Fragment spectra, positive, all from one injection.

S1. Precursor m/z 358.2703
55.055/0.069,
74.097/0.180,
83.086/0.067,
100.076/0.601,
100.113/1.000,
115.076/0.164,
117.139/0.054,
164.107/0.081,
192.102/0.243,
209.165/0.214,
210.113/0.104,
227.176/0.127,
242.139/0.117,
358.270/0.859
C18H36N3O4+; most likely C18H35N3O4 as [M+H]+. No structure assigned. Estimated probability 0.90. tR 2.5 min.
Peak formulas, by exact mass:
  m/z 55.055 C4H7+
  m/z 74.097 C4H12N+
  m/z 83.086 C6H11+
  m/z 100.076 C5H10NO+
  m/z 100.113 C6H14N+
  m/z 115.076 C6H11O2+
  m/z 117.139 C6H17N2+
  m/z 164.107 C10H14NO+
  m/z 192.102 C11H14NO2+
  m/z 209.165 C12H21N2O+
  m/z 227.176 C12H23N2O2+
  m/z 242.139 C12H20NO4+
  m/z 358.270 C18H36N3O4+ precursor

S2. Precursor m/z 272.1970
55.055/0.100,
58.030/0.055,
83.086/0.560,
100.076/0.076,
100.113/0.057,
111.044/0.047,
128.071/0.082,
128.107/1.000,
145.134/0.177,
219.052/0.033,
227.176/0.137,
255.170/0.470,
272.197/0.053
The ion is C13H26N3O3+. Class: Carboxylic acids and derivatives. Estimated probability 0.96. tR 2.5 min.
Peak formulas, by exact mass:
  m/z 55.055 C4H7+
  m/z 58.030 C2H4NO+
  m/z 83.086 C6H11+
  m/z 100.076 C5H10NO+
  m/z 100.113 C6H14N+
  m/z 111.044 C6H7O2+
  m/z 128.071 C6H10NO2+
  m/z 128.107 C7H14NO+
  m/z 145.134 C7H17N2O+
  m/z 227.176 C12H23N2O2+ (CH3NO lost)
  m/z 255.170 C13H23N2O3+ (NH3 lost)
  m/z 272.197 C13H26N3O3+ precursor

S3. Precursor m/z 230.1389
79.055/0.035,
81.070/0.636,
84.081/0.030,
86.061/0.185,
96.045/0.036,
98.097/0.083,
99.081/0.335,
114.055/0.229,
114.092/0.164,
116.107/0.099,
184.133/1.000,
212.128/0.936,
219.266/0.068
C11H20NO4+; most likely C11H19NO4 as [M+H]+. No structure assigned. Estimated probability 0.86. tR 2.5 min.
Peak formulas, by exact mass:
  m/z 81.070 C6H9+
  m/z 86.061 C4H8NO+
  m/z 98.097 C6H12N+
  m/z 99.081 C6H11O+
  m/z 114.055 C5H8NO2+
  m/z 114.092 C6H12NO+
  m/z 116.107 C6H14NO+
  m/z 184.133 C10H18NO2+ (CH2O2 lost)
  m/z 212.128 C11H18NO3+ (H2O lost)

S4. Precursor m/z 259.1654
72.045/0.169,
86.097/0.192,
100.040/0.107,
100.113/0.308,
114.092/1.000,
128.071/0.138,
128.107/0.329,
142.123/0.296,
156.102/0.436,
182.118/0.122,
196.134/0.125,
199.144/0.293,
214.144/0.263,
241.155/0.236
C12H23N2O4+; most likely C12H22N2O4 as [M+H]+. No structure assigned. Estimated probability 0.86. tR 2.5 min.
Peak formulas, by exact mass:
  m/z 72.045 C3H6NO+
  m/z 86.097 C5H12N+
  m/z 100.040 C4H6NO2+
  m/z 100.113 C6H14N+
  m/z 114.092 C6H12NO+
  m/z 128.071 C6H10NO2+
  m/z 128.107 C7H14NO+
  m/z 142.123 C8H16NO+
  m/z 156.102 C8H14NO2+
  m/z 182.118 C10H16NO2+ (C2H7NO2 lost)
  m/z 196.134 C11H18NO2+ (CH5NO2 lost)
  m/z 199.144 C10H19N2O2+ (C2H4O2 lost)
  m/z 214.144 C11H20NO3+ (CH3NO lost)
  m/z 241.155 C12H21N2O3+ (H2O lost)

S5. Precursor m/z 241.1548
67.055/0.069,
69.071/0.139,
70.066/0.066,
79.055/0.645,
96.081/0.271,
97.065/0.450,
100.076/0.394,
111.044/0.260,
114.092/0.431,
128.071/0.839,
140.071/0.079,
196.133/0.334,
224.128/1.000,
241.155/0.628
The ion is C12H21N2O3+. Estimated probability 0.97. tR 2.5 min.
Peak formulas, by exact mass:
  m/z 67.055 C5H7+
  m/z 69.071 C5H9+
  m/z 70.066 C4H8N+
  m/z 79.055 C6H7+
  m/z 96.081 C6H10N+
  m/z 97.065 C6H9O+
  m/z 100.076 C5H10NO+
  m/z 111.044 C6H7O2+
  m/z 114.092 C6H12NO+
  m/z 128.071 C6H10NO2+
  m/z 140.071 C7H10NO2+
  m/z 196.133 C11H18NO2+ (CH3NO lost)
  m/z 224.128 C12H18NO3+ (NH3 lost)
  m/z 241.155 C12H21N2O3+ precursor

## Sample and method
Source given for the study: environmental samples
MS platform: Q Exactive
Setting: shipboard incubation experiment
Material: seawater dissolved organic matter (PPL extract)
Method: LC-MS/MS positive mode, Q Exactive
Project: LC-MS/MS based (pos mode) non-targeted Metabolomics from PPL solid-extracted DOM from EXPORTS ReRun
